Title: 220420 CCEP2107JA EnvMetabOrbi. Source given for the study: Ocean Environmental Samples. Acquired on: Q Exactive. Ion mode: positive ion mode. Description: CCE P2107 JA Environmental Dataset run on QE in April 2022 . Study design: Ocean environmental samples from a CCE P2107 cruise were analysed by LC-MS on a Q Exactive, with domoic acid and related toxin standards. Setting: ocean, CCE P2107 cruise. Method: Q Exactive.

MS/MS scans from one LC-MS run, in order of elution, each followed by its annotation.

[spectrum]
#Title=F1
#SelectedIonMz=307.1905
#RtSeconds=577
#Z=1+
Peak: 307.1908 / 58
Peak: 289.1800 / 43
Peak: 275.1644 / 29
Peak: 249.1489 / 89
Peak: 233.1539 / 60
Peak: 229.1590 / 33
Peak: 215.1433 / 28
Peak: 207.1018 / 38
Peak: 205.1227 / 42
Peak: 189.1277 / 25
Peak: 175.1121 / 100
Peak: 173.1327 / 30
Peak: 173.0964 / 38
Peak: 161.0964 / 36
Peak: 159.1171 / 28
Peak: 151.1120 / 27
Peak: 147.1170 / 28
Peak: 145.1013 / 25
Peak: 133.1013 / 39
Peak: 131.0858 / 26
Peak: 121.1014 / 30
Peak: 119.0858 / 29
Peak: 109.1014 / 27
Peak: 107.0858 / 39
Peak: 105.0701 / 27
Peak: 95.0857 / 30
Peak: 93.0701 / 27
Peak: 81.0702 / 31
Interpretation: Composition C18H27O4+; not identified further.
Annotated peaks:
  m/z 81.0702 C6H9+
  m/z 93.0701 C7H9+
  m/z 95.0857 C7H11+
  m/z 105.0701 C8H9+
  m/z 107.0858 C8H11+
  m/z 109.1014 C8H13+
  m/z 119.0858 C9H11+
  m/z 147.1170 C11H15+
  m/z 151.1120 C10H15O+
  m/z 159.1171 C12H15+
  m/z 161.0964 C11H13O+
  m/z 173.0964 C12H13O+
  m/z 173.1327 C13H17+
  m/z 175.1121 C12H15O+
  m/z 189.1277 C13H17O+
  m/z 205.1227 C13H17O2+
  m/z 207.1018 C12H15O3+
  m/z 215.1433 C15H19O+ loss of C3H8O3
  m/z 229.1590 C16H21O+ loss of C2H6O3
  m/z 233.1539 C15H21O2+ loss of C3H6O2
  m/z 249.1489 C15H21O3+ loss of C3H6O
  m/z 275.1644 C17H23O3+ loss of CH4O
  m/z 289.1800 C18H25O3+ loss of H2O
  m/z 307.1908 C18H27O4+ precursor

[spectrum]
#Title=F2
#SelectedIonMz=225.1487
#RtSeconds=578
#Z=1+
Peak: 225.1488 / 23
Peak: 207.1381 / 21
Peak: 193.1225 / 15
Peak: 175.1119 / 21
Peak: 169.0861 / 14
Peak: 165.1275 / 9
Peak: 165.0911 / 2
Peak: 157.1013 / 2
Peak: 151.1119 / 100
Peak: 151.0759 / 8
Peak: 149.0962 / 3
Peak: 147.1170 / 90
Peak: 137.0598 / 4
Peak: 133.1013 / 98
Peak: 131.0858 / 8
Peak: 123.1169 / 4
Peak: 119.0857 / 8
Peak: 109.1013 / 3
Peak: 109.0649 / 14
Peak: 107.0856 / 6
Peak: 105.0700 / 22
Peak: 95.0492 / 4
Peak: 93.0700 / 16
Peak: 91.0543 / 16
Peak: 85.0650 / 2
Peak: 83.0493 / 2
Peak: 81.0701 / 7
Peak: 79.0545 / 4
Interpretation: C13H21O3+; most likely C13H20O3 as [M+H]+. No structure assigned.
Annotated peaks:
  m/z 81.0701 C6H9+
  m/z 91.0543 C7H7+
  m/z 93.0700 C7H9+
  m/z 105.0700 C8H9+
  m/z 107.0856 C8H11+
  m/z 109.0649 C7H9O+
  m/z 119.0857 C9H11+
  m/z 137.0598 C8H9O2+ loss of C5H12O
  m/z 147.1170 C11H15+ loss of C2H6O3
  m/z 151.0759 C9H11O2+ loss of C4H10O
  m/z 151.1119 C10H15O+ loss of C3H6O2
  m/z 165.1275 C11H17O+ loss of C2H4O2
  m/z 169.0861 C9H13O3+ loss of C4H8
  m/z 175.1119 C12H15O+ loss of CH6O2
  m/z 193.1225 C12H17O2+ loss of CH4O
  m/z 207.1381 C13H19O2+ loss of H2O
  m/z 225.1488 C13H21O3+ precursor
Possible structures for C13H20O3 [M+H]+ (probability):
  0.22 Methyl jasmonate, CCC=CCC1C(=O)CCC1CC(=O)OC
  0.78 something else

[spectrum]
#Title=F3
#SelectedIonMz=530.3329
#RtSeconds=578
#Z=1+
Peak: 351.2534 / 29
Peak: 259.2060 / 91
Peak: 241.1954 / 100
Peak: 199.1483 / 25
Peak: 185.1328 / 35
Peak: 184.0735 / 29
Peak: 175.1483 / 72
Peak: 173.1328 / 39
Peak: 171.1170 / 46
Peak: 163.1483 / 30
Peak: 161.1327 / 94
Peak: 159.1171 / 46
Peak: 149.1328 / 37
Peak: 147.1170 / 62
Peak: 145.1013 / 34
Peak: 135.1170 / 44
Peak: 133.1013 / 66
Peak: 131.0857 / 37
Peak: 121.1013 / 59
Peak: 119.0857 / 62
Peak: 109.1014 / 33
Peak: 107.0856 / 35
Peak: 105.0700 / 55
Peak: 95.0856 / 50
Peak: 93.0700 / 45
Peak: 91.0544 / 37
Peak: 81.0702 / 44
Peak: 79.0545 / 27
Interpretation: Composition C27H48NO9+; not identified further.
Annotated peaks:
  m/z 79.0545 C6H7+
  m/z 81.0702 C6H9+
  m/z 91.0544 C7H7+
  m/z 93.0700 C7H9+
  m/z 95.0856 C7H11+
  m/z 105.0700 C8H9+
  m/z 107.0856 C8H11+
  m/z 109.1014 C8H13+
  m/z 119.0857 C9H11+
  m/z 135.1170 C10H15+
  m/z 147.1170 C11H15+
  m/z 149.1328 C11H17+
  m/z 159.1171 C12H15+
  m/z 161.1327 C12H17+
  m/z 163.1483 C12H19+
  m/z 171.1170 C13H15+
  m/z 173.1328 C13H17+
  m/z 175.1483 C13H19+
  m/z 184.0735 C9H12O4+•
  m/z 185.1328 C14H17+
  m/z 199.1483 C15H19+
  m/z 241.1954 C18H25+
  m/z 259.2060 C18H27O+
  m/z 351.2534 C21H35O4+

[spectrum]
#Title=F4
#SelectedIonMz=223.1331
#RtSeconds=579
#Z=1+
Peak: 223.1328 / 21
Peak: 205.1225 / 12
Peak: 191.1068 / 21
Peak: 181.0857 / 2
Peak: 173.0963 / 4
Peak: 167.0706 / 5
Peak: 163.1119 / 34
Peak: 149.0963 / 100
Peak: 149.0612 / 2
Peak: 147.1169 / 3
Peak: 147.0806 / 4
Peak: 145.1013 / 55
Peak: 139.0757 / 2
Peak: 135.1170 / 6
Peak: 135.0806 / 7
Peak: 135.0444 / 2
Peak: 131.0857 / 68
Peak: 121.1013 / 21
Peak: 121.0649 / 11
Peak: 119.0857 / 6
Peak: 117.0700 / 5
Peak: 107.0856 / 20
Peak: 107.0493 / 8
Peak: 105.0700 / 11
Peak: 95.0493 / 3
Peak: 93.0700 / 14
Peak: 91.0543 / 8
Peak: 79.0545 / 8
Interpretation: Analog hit: Methyl jasmonate | CCC=CCC1C(=O)CCC1CC(=O)OC | [M+H]+ | delta -2.0157 | -H2. 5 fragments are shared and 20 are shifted. Ion C13H19O3+, neutral C13H18O3. Reads as two fewer hydrogens (one more ring or double bond). The scaffold is a hypothesis.
Annotated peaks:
  m/z 79.0545 C6H7+
  m/z 91.0543 C7H7+
  m/z 93.0700 C7H9+
  m/z 95.0493 C6H7O+
  m/z 105.0700 C8H9+
  m/z 107.0493 C7H7O+
  m/z 107.0856 C8H11+
  m/z 117.0700 C9H9+
  m/z 119.0857 C9H11+
  m/z 121.0649 C8H9O+
  m/z 139.0757 C8H11O2+ loss of C5H8O
  m/z 147.0806 C10H11O+ loss of C3H8O2
  m/z 147.1169 C11H15+ loss of C2H4O3
  m/z 163.1119 C11H15O+ loss of C2H4O2
  m/z 167.0706 C9H11O3+ loss of C4H8
  m/z 173.0963 C12H13O+ loss of CH6O2
  m/z 181.0857 C10H13O3+ loss of C3H6
  m/z 191.1068 C12H15O2+ loss of CH4O
  m/z 205.1225 C13H17O2+ loss of H2O
  m/z 223.1328 C13H19O3+ precursor

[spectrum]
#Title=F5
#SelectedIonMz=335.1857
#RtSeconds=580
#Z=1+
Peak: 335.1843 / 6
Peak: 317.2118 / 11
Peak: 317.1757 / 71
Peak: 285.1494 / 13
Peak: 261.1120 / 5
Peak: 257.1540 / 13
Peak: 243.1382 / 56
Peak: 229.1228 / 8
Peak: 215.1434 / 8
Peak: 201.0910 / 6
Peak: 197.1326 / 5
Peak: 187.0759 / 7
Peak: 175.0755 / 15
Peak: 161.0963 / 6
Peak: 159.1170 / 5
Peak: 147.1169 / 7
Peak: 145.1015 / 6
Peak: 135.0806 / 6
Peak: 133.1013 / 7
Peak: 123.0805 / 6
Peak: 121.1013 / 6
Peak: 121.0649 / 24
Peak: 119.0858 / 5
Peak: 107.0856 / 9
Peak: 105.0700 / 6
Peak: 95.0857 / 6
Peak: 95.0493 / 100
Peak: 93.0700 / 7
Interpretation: Composition C19H27O5+; not identified further.
Annotated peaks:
  m/z 93.0700 C7H9+
  m/z 95.0493 C6H7O+
  m/z 95.0857 C7H11+
  m/z 105.0700 C8H9+
  m/z 107.0856 C8H11+
  m/z 119.0858 C9H11+
  m/z 121.0649 C8H9O+
  m/z 123.0805 C8H11O+
  m/z 135.0806 C9H11O+
  m/z 147.1169 C11H15+
  m/z 159.1170 C12H15+
  m/z 161.0963 C11H13O+
  m/z 175.0755 C11H11O2+
  m/z 187.0759 C12H11O2+
  m/z 197.1326 C15H17+
  m/z 201.0910 C13H13O2+
  m/z 215.1434 C15H19O+
  m/z 229.1228 C15H17O2+
  m/z 243.1382 C16H19O2+ loss of C3H8O3
  m/z 257.1540 C17H21O2+ loss of C2H6O3
  m/z 261.1120 C15H17O4+ loss of C4H10O
  m/z 285.1494 C18H21O3+ loss of CH6O2
  m/z 317.1757 C19H25O4+ loss of H2O
  m/z 335.1843 C19H27O5+ precursor

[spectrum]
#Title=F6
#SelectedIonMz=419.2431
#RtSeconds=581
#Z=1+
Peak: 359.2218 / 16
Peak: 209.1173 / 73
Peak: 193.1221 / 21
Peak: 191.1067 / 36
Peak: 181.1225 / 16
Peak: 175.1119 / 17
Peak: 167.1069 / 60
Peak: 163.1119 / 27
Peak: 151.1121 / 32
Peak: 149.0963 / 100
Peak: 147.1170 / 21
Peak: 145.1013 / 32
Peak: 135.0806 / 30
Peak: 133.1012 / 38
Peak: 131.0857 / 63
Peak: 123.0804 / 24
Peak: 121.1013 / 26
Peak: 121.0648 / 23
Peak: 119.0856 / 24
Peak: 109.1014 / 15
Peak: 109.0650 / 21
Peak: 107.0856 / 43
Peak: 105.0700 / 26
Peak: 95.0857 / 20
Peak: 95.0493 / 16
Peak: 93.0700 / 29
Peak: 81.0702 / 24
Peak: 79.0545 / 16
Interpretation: Composition C24H35O6+; not identified further.
Annotated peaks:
  m/z 79.0545 C6H7+
  m/z 81.0702 C6H9+
  m/z 93.0700 C7H9+
  m/z 95.0493 C6H7O+
  m/z 95.0857 C7H11+
  m/z 105.0700 C8H9+
  m/z 107.0856 C8H11+
  m/z 109.0650 C7H9O+
  m/z 109.1014 C8H13+
  m/z 119.0856 C9H11+
  m/z 121.0648 C8H9O+
  m/z 123.0804 C8H11O+
  m/z 135.0806 C9H11O+
  m/z 147.1170 C11H15+
  m/z 151.1121 C10H15O+
  m/z 163.1119 C11H15O+
  m/z 167.1069 C10H15O2+
  m/z 175.1119 C12H15O+
  m/z 181.1225 C11H17O2+
  m/z 191.1067 C12H15O2+
  m/z 193.1221 C12H17O2+
  m/z 209.1173 C12H17O3+
  m/z 359.2218 C22H31O4+ loss of C2H4O2

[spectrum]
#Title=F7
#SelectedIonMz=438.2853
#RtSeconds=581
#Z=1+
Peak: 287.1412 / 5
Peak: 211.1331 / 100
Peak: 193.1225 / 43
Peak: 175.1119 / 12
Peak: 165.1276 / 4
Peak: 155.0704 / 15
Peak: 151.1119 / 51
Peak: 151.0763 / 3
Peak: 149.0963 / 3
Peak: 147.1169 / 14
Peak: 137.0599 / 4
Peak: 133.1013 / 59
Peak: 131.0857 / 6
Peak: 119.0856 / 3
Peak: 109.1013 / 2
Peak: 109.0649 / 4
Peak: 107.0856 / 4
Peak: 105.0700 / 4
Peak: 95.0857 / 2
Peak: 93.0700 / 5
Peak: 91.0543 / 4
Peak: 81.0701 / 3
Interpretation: Composition C24H40NO6+; not identified further.
Annotated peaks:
  m/z 91.0543 C7H7+
  m/z 93.0700 C7H9+
  m/z 105.0700 C8H9+
  m/z 107.0856 C8H11+
  m/z 109.0649 C7H9O+
  m/z 137.0599 C8H9O2+
  m/z 147.1169 C11H15+
  m/z 151.1119 C10H15O+
  m/z 155.0704 C8H11O3+
  m/z 175.1119 C12H15O+
  m/z 193.1225 C12H17O2+
  m/z 211.1331 C12H19O3+

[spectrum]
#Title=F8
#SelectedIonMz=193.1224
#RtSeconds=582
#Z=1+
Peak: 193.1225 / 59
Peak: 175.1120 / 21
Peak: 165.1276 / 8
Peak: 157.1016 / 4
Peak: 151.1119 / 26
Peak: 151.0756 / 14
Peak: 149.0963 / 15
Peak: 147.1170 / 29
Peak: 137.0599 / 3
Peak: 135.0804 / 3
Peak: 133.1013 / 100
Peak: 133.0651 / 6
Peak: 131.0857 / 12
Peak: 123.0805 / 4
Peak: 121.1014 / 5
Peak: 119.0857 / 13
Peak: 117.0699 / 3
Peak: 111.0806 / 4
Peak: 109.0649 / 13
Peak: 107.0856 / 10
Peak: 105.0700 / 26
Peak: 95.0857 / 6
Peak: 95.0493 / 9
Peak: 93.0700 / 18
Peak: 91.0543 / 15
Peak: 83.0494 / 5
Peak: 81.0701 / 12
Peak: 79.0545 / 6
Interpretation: Composition C12H17O2+; not identified further. May be an in-source fragment.
Annotated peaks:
  m/z 79.0545 C6H7+
  m/z 81.0701 C6H9+
  m/z 83.0494 C5H7O+
  m/z 91.0543 C7H7+
  m/z 93.0700 C7H9+
  m/z 95.0493 C6H7O+ loss of C6H10O
  m/z 95.0857 C7H11+ loss of C5H6O2
  m/z 105.0700 C8H9+ loss of C4H8O2
  m/z 107.0856 C8H11+ loss of C4H6O2
  m/z 109.0649 C7H9O+ loss of C5H8O
  m/z 111.0806 C7H11O+ loss of C5H6O
  m/z 119.0857 C9H11+ loss of C3H6O2
  m/z 133.0651 C9H9O+ loss of C3H8O
  m/z 147.1170 C11H15+ loss of CH2O2
  m/z 151.0756 C9H11O2+ loss of C3H6
  m/z 151.1119 C10H15O+ loss of C2H2O
  m/z 157.1016 C12H13+ loss of 2 H2O
  m/z 165.1276 C11H17O+ loss of CO
  m/z 175.1120 C12H15O+ loss of H2O
  m/z 193.1225 C12H17O2+ precursor

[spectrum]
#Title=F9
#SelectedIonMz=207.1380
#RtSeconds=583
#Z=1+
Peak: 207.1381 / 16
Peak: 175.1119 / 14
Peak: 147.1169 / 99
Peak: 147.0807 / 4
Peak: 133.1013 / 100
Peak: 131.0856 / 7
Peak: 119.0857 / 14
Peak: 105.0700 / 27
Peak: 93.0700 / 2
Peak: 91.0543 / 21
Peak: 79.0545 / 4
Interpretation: Composition C13H19O2+; not identified further.
Annotated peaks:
  m/z 91.0543 C7H7+
  m/z 105.0700 C8H9+
  m/z 119.0857 C9H11+ loss of C4H8O2
  m/z 147.1169 C11H15+ loss of C2H4O2
  m/z 175.1119 C12H15O+ loss of CH4O
  m/z 207.1381 C13H19O2+ precursor

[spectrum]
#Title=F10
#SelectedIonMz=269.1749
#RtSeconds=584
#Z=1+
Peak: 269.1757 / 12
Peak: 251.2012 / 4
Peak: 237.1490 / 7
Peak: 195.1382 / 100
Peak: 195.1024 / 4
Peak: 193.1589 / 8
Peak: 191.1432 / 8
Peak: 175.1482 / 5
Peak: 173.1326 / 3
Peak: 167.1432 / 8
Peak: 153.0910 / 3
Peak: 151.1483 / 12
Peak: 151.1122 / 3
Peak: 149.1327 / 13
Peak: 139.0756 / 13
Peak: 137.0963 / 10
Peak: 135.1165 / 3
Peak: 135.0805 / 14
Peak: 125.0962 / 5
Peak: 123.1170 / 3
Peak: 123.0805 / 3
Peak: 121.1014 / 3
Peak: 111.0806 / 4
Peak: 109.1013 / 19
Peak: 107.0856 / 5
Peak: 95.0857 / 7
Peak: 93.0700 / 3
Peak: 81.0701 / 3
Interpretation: C15H25O4+; most likely C15H24O4 as [M+H]+. No structure assigned.
Annotated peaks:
  m/z 95.0857 C7H11+
  m/z 107.0856 C8H11+
  m/z 109.1013 C8H13+
  m/z 125.0962 C8H13O+
  m/z 135.0805 C9H11O+
  m/z 137.0963 C9H13O+
  m/z 139.0756 C8H11O2+
  m/z 149.1327 C11H17+
  m/z 151.1483 C11H19+
  m/z 167.1432 C11H19O+
  m/z 175.1482 C13H19+ loss of C2H6O4
  m/z 191.1432 C13H19O+ loss of C2H6O3
  m/z 193.1589 C13H21O+ loss of C2H4O3
  m/z 195.1024 C11H15O3+ loss of C4H10O
  m/z 195.1382 C12H19O2+ loss of C3H6O2
  m/z 237.1490 C14H21O3+ loss of CH4O
  m/z 269.1757 C15H25O4+ precursor

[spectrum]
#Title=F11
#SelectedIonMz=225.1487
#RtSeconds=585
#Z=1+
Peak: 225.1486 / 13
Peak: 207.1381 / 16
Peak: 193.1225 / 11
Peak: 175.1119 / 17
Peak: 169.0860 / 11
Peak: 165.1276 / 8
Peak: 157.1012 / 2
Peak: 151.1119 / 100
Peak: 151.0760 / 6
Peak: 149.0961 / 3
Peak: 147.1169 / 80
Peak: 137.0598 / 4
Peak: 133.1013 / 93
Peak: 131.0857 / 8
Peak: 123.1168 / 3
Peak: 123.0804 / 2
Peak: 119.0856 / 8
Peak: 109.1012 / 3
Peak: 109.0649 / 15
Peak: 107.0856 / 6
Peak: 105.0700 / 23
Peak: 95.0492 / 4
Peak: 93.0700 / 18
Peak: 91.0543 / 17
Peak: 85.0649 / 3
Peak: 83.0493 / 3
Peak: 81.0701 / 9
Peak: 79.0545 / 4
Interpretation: Composition C13H21O3+; not identified further.
Annotated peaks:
  m/z 79.0545 C6H7+
  m/z 81.0701 C6H9+
  m/z 91.0543 C7H7+
  m/z 93.0700 C7H9+
  m/z 105.0700 C8H9+
  m/z 107.0856 C8H11+
  m/z 109.0649 C7H9O+
  m/z 119.0856 C9H11+
  m/z 147.1169 C11H15+ loss of C2H6O3
  m/z 151.0760 C9H11O2+ loss of C4H10O
  m/z 151.1119 C10H15O+ loss of C3H6O2
  m/z 165.1276 C11H17O+ loss of C2H4O2
  m/z 169.0860 C9H13O3+ loss of C4H8
  m/z 175.1119 C12H15O+ loss of CH6O2
  m/z 193.1225 C12H17O2+ loss of CH4O
  m/z 207.1381 C13H19O2+ loss of H2O
  m/z 225.1486 C13H21O3+ precursor

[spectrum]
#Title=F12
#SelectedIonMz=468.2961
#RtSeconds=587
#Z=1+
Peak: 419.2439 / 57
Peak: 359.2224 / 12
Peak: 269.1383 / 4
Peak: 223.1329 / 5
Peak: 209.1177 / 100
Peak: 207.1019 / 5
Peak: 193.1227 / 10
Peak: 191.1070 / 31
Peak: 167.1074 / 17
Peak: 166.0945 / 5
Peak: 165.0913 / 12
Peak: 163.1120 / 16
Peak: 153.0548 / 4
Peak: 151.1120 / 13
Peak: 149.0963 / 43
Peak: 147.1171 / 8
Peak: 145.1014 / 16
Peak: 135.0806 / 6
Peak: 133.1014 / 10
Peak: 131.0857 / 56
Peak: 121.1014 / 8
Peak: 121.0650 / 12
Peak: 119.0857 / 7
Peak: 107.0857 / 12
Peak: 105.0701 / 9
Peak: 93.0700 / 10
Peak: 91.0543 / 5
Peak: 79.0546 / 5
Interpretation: C25H42NO7+; most likely C25H38O7 as [M+NH4]+. No structure assigned.
Annotated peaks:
  m/z 79.0546 C6H7+
  m/z 91.0543 C7H7+
  m/z 93.0700 C7H9+
  m/z 105.0701 C8H9+
  m/z 107.0857 C8H11+
  m/z 119.0857 C9H11+
  m/z 121.0650 C8H9O+
  m/z 135.0806 C9H11O+
  m/z 147.1171 C11H15+
  m/z 151.1120 C10H15O+
  m/z 153.0548 C8H9O3+
  m/z 163.1120 C11H15O+
  m/z 165.0913 C10H13O2+
  m/z 167.1074 C10H15O2+
  m/z 191.1070 C12H15O2+
  m/z 193.1227 C12H17O2+
  m/z 207.1019 C12H15O3+
  m/z 209.1177 C12H17O3+
  m/z 223.1329 C13H19O3+
  m/z 269.1383 C14H21O5+
  m/z 359.2224 C22H31O4+
  m/z 419.2439 C24H35O6+ loss of CH7NO

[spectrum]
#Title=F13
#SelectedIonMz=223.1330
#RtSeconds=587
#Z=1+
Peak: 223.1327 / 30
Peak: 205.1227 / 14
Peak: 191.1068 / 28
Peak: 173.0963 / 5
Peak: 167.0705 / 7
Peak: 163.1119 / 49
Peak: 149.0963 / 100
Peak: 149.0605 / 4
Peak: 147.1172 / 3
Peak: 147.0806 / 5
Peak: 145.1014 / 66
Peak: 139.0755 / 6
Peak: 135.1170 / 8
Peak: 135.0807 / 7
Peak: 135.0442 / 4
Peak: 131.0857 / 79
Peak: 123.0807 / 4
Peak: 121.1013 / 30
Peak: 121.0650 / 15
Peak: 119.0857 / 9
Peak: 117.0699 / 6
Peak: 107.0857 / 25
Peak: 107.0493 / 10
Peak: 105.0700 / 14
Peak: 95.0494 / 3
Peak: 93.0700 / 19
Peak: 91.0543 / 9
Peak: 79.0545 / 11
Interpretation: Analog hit: Methyl jasmonate | CCC=CCC1C(=O)CCC1CC(=O)OC | [M+H]+ | delta -2.0157 | -H2. (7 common, 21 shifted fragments) Ion C13H19O3+, neutral C13H18O3. Most simply two fewer hydrogens (one more ring or double bond), position undetermined. The formula is firmer than the structure.
Annotated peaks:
  m/z 79.0545 C6H7+
  m/z 91.0543 C7H7+
  m/z 93.0700 C7H9+
  m/z 95.0494 C6H7O+
  m/z 105.0700 C8H9+
  m/z 107.0493 C7H7O+
  m/z 107.0857 C8H11+
  m/z 117.0699 C9H9+
  m/z 119.0857 C9H11+
  m/z 121.0650 C8H9O+
  m/z 123.0807 C8H11O+
  m/z 135.0442 C8H7O2+ loss of C5H12O
  m/z 147.0806 C10H11O+ loss of C3H8O2
  m/z 147.1172 C11H15+ loss of C2H4O3
  m/z 149.0605 C9H9O2+ loss of C4H10O
  m/z 163.1119 C11H15O+ loss of C2H4O2
  m/z 167.0705 C9H11O3+ loss of C4H8
  m/z 173.0963 C12H13O+ loss of CH6O2
  m/z 191.1068 C12H15O2+ loss of CH4O
  m/z 205.1227 C13H17O2+ loss of H2O
  m/z 223.1327 C13H19O3+ precursor

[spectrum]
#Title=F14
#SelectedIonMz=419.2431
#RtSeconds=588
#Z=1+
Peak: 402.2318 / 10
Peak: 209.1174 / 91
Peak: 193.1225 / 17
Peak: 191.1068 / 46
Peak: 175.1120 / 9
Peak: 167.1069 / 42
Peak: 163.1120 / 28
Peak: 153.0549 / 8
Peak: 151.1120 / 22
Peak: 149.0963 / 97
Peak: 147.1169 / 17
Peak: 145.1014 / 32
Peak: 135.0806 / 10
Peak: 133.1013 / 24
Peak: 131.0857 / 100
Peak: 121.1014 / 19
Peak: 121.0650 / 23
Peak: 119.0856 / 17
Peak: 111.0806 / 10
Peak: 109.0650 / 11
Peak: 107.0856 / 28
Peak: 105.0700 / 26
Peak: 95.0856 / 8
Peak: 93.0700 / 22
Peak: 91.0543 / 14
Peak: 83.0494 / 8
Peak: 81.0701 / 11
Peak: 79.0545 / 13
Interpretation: Composition C24H35O6+; not identified further.
Annotated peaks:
  m/z 79.0545 C6H7+
  m/z 81.0701 C6H9+
  m/z 83.0494 C5H7O+
  m/z 91.0543 C7H7+
  m/z 93.0700 C7H9+
  m/z 95.0856 C7H11+
  m/z 105.0700 C8H9+
  m/z 107.0856 C8H11+
  m/z 109.0650 C7H9O+
  m/z 111.0806 C7H11O+
  m/z 119.0856 C9H11+
  m/z 121.0650 C8H9O+
  m/z 135.0806 C9H11O+
  m/z 147.1169 C11H15+
  m/z 151.1120 C10H15O+
  m/z 153.0549 C8H9O3+
  m/z 163.1120 C11H15O+
  m/z 167.1069 C10H15O2+
  m/z 175.1120 C12H15O+
  m/z 191.1068 C12H15O2+
  m/z 193.1225 C12H17O2+
  m/z 209.1174 C12H17O3+

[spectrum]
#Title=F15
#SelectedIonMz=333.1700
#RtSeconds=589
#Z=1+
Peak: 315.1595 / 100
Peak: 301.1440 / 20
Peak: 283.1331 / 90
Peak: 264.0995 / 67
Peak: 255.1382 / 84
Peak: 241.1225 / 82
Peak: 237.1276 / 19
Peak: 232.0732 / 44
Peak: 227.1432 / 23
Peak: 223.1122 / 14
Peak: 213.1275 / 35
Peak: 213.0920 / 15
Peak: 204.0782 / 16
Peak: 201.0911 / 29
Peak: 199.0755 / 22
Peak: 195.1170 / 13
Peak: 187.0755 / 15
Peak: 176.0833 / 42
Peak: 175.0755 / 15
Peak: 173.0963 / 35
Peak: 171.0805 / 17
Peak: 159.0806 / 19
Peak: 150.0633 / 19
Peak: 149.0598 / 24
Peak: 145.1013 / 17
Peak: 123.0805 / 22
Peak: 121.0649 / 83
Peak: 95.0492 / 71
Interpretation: Composition C19H25O5+; not identified further.
Annotated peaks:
  m/z 95.0492 C6H7O+
  m/z 121.0649 C8H9O+
  m/z 123.0805 C8H11O+
  m/z 149.0598 C9H9O2+
  m/z 159.0806 C11H11O+
  m/z 171.0805 C12H11O+
  m/z 173.0963 C12H13O+
  m/z 175.0755 C11H11O2+
  m/z 176.0833 C11H12O2+•
  m/z 187.0755 C12H11O2+
  m/z 195.1170 C15H15+
  m/z 199.0755 C13H11O2+
  m/z 201.0911 C13H13O2+
  m/z 204.0782 C12H12O3+•
  m/z 213.0920 C14H13O2+
  m/z 213.1275 C15H17O+
  m/z 223.1122 C16H15O+
  m/z 227.1432 C16H19O+
  m/z 232.0732 C13H12O4+•
  m/z 237.1276 C17H17O+ loss of C2H8O4
  m/z 241.1225 C16H17O2+ loss of C3H8O3
  m/z 255.1382 C17H19O2+ loss of C2H6O3
  m/z 264.0995 C14H16O5+•
  m/z 283.1331 C18H19O3+ loss of CH6O2
  m/z 301.1440 C18H21O4+ loss of CH4O
  m/z 315.1595 C19H23O4+ loss of H2O

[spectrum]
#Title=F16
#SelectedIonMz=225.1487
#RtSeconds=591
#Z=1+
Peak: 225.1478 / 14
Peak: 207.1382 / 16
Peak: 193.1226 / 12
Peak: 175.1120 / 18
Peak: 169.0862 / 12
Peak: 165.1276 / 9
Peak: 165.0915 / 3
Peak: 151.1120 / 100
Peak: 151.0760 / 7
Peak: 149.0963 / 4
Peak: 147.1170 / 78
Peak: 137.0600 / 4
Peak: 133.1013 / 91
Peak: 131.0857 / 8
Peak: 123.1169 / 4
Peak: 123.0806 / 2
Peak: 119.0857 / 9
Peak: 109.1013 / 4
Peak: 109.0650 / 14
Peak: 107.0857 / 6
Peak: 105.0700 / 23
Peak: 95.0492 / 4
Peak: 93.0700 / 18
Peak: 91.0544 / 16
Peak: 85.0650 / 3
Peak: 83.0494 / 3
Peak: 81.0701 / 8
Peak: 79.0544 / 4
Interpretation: Composition C13H21O3+; not identified further.
Annotated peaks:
  m/z 79.0544 C6H7+
  m/z 81.0701 C6H9+
  m/z 91.0544 C7H7+
  m/z 93.0700 C7H9+
  m/z 105.0700 C8H9+
  m/z 107.0857 C8H11+
  m/z 109.0650 C7H9O+
  m/z 119.0857 C9H11+
  m/z 137.0600 C8H9O2+ loss of C5H12O
  m/z 147.1170 C11H15+ loss of C2H6O3
  m/z 151.0760 C9H11O2+ loss of C4H10O
  m/z 151.1120 C10H15O+ loss of C3H6O2
  m/z 165.1276 C11H17O+ loss of C2H4O2
  m/z 169.0862 C9H13O3+ loss of C4H8
  m/z 175.1120 C12H15O+ loss of CH6O2
  m/z 193.1226 C12H17O2+ loss of CH4O
  m/z 207.1382 C13H19O2+ loss of H2O
  m/z 225.1478 C13H21O3+ precursor

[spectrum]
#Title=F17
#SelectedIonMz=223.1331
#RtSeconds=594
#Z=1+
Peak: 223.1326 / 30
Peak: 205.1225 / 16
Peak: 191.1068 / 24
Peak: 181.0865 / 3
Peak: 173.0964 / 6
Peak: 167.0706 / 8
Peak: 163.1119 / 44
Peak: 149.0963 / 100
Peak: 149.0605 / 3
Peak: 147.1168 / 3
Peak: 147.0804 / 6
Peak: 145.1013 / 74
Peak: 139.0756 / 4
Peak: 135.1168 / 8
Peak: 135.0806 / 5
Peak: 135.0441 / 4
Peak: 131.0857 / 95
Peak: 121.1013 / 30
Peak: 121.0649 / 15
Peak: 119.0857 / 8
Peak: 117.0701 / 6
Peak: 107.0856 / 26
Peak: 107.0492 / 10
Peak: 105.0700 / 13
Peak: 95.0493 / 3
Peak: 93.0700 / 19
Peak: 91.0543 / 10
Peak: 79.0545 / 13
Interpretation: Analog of Methyl jasmonate (CCC=CCC1C(=O)CCC1CC(=O)OC); mass difference -2.0157, -H2. 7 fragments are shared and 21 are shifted. Ion C13H19O3+, neutral C13H18O3. Most simply two fewer hydrogens (one more ring or double bond), position undetermined. The formula is firmer than the structure.
Annotated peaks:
  m/z 79.0545 C6H7+
  m/z 91.0543 C7H7+
  m/z 93.0700 C7H9+
  m/z 95.0493 C6H7O+
  m/z 105.0700 C8H9+
  m/z 107.0492 C7H7O+
  m/z 107.0856 C8H11+
  m/z 117.0701 C9H9+
  m/z 119.0857 C9H11+
  m/z 121.0649 C8H9O+
  m/z 135.0441 C8H7O2+ loss of C5H12O
  m/z 147.0804 C10H11O+ loss of C3H8O2
  m/z 147.1168 C11H15+ loss of C2H4O3
  m/z 149.0605 C9H9O2+ loss of C4H10O
  m/z 163.1119 C11H15O+ loss of C2H4O2
  m/z 167.0706 C9H11O3+ loss of C4H8
  m/z 173.0964 C12H13O+ loss of CH6O2
  m/z 191.1068 C12H15O2+ loss of CH4O
  m/z 205.1225 C13H17O2+ loss of H2O
  m/z 223.1326 C13H19O3+ precursor

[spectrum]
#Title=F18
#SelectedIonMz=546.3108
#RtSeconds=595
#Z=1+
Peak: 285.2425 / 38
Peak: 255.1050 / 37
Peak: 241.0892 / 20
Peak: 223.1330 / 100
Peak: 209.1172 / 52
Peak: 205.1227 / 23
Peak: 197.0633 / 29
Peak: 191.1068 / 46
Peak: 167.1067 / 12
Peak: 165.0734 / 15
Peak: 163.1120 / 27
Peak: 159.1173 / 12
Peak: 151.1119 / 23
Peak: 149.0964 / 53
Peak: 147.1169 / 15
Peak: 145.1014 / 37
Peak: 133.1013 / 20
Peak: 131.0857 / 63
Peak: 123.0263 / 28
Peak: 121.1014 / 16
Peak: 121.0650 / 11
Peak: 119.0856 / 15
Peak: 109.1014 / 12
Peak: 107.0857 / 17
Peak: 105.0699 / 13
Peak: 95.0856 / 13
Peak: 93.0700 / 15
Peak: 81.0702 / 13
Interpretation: C27H48NO8S+; most likely C27H44O8S as [M+NH4]+. No structure assigned.
Annotated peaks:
  m/z 81.0702 C6H9+
  m/z 93.0700 C7H9+
  m/z 95.0856 C7H11+
  m/z 105.0699 C8H9+
  m/z 107.0857 C8H11+
  m/z 109.1014 C8H13+
  m/z 119.0856 C9H11+
  m/z 121.0650 C8H9O+
  m/z 123.0263 C7H7S+
  m/z 147.1169 C11H15+
  m/z 151.1119 C10H15O+
  m/z 159.1173 C12H15+
  m/z 163.1120 C11H15O+
  m/z 165.0734 C10H13S+
  m/z 167.1067 C10H15O2+
  m/z 191.1068 C12H15O2+
  m/z 197.0633 C10H13O2S+
  m/z 205.1227 C13H17O2+
  m/z 209.1172 C12H17O3+
  m/z 223.1330 C13H19O3+
  m/z 241.0892 C12H17O3S+
  m/z 255.1050 C13H19O3S+
  m/z 285.2425 C17H33O3+

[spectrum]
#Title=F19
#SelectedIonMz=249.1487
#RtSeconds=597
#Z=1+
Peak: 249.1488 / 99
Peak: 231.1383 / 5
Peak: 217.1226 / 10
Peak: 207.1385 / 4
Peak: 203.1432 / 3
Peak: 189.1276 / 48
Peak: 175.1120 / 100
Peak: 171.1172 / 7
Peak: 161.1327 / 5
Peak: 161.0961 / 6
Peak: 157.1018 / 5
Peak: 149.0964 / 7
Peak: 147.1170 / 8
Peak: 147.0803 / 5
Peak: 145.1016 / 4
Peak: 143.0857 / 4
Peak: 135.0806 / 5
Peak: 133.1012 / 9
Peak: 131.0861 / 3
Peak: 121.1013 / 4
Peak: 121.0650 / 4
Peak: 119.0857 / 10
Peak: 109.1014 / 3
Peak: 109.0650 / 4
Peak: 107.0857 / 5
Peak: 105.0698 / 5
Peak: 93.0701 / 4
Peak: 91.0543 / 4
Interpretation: Composition C15H21O3+; not identified further.
Annotated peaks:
  m/z 93.0701 C7H9+
  m/z 105.0698 C8H9+
  m/z 107.0857 C8H11+
  m/z 119.0857 C9H11+
  m/z 121.0650 C8H9O+
  m/z 135.0806 C9H11O+
  m/z 147.0803 C10H11O+
  m/z 147.1170 C11H15+
  m/z 157.1018 C12H13+ loss of C3H8O3
  m/z 161.0961 C11H13O+ loss of C4H8O2
  m/z 161.1327 C12H17+ loss of C3H4O3
  m/z 171.1172 C13H15+ loss of C2H6O3
  m/z 175.1120 C12H15O+ loss of C3H6O2
  m/z 189.1276 C13H17O+ loss of C2H4O2
  m/z 217.1226 C14H17O2+ loss of CH4O
  m/z 231.1383 C15H19O2+ loss of H2O
  m/z 249.1488 C15H21O3+ precursor

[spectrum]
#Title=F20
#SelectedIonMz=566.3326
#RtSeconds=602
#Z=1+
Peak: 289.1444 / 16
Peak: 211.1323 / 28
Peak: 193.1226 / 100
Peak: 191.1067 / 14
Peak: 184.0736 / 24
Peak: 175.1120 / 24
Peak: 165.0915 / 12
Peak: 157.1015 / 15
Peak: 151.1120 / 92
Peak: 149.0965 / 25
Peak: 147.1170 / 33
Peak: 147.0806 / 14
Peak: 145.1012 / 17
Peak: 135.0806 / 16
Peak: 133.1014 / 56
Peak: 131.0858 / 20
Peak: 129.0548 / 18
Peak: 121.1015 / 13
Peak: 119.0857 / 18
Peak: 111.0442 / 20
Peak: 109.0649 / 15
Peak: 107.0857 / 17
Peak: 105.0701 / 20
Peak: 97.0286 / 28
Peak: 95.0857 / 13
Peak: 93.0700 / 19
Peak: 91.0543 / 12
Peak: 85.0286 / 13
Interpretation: C30H48NO9+; most likely C30H44O9 as [M+NH4]+. No structure assigned.
Annotated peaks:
  m/z 85.0286 C4H5O2+
  m/z 91.0543 C7H7+
  m/z 93.0700 C7H9+
  m/z 95.0857 C7H11+
  m/z 97.0286 C5H5O2+
  m/z 105.0701 C8H9+
  m/z 107.0857 C8H11+
  m/z 109.0649 C7H9O+
  m/z 111.0442 C6H7O2+
  m/z 119.0857 C9H11+
  m/z 129.0548 C6H9O3+
  m/z 135.0806 C9H11O+
  m/z 147.0806 C10H11O+
  m/z 147.1170 C11H15+
  m/z 151.1120 C10H15O+
  m/z 157.1015 C12H13+
  m/z 165.0915 C10H13O2+
  m/z 175.1120 C12H15O+
  m/z 184.0736 C9H12O4+•
  m/z 191.1067 C12H15O2+
  m/z 193.1226 C12H17O2+
  m/z 211.1323 C12H19O3+
  m/z 289.1444 C17H21O4+

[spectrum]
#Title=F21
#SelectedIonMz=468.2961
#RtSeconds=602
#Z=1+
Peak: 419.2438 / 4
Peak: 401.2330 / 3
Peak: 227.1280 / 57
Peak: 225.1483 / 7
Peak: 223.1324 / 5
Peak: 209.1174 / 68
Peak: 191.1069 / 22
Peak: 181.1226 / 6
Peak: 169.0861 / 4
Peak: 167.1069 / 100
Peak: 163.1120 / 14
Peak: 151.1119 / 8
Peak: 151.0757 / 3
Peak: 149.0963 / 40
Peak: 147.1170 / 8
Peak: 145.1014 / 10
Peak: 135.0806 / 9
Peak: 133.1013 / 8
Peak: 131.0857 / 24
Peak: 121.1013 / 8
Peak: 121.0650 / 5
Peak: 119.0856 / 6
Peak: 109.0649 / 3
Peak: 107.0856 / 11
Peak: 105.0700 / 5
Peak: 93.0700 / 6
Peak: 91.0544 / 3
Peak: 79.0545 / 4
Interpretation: C25H42NO7+; most likely C25H38O7 as [M+NH4]+. No structure assigned.
Annotated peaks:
  m/z 79.0545 C6H7+
  m/z 93.0700 C7H9+
  m/z 105.0700 C8H9+
  m/z 107.0856 C8H11+
  m/z 119.0856 C9H11+
  m/z 121.0650 C8H9O+
  m/z 135.0806 C9H11O+
  m/z 147.1170 C11H15+
  m/z 151.1119 C10H15O+
  m/z 163.1120 C11H15O+
  m/z 167.1069 C10H15O2+
  m/z 169.0861 C9H13O3+
  m/z 181.1226 C11H17O2+
  m/z 191.1069 C12H15O2+
  m/z 209.1174 C12H17O3+
  m/z 223.1324 C13H19O3+
  m/z 225.1483 C13H21O3+
  m/z 227.1280 C12H19O4+
  m/z 419.2438 C24H35O6+ loss of CH7NO

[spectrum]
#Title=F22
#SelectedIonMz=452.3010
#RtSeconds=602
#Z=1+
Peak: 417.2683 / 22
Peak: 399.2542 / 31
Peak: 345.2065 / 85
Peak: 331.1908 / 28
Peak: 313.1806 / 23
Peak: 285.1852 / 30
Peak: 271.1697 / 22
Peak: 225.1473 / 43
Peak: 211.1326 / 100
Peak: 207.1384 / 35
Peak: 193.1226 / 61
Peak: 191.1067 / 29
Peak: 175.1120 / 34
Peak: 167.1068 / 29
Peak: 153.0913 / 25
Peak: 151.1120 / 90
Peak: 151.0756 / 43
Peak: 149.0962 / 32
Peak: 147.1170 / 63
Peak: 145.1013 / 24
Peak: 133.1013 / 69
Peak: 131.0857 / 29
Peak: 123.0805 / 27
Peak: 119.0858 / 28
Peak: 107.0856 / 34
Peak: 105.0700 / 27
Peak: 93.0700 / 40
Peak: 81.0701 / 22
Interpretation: C25H42NO6+; most likely C25H38O6 as [M+NH4]+. No structure assigned.
Annotated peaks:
  m/z 81.0701 C6H9+
  m/z 93.0700 C7H9+
  m/z 105.0700 C8H9+
  m/z 107.0856 C8H11+
  m/z 119.0858 C9H11+
  m/z 123.0805 C8H11O+
  m/z 147.1170 C11H15+
  m/z 151.0756 C9H11O2+
  m/z 151.1120 C10H15O+
  m/z 153.0913 C9H13O2+
  m/z 167.1068 C10H15O2+
  m/z 175.1120 C12H15O+
  m/z 191.1067 C12H15O2+
  m/z 193.1226 C12H17O2+
  m/z 207.1384 C13H19O2+
  m/z 211.1326 C12H19O3+
  m/z 399.2542 C25H35O4+ loss of 2 H2O + NH3
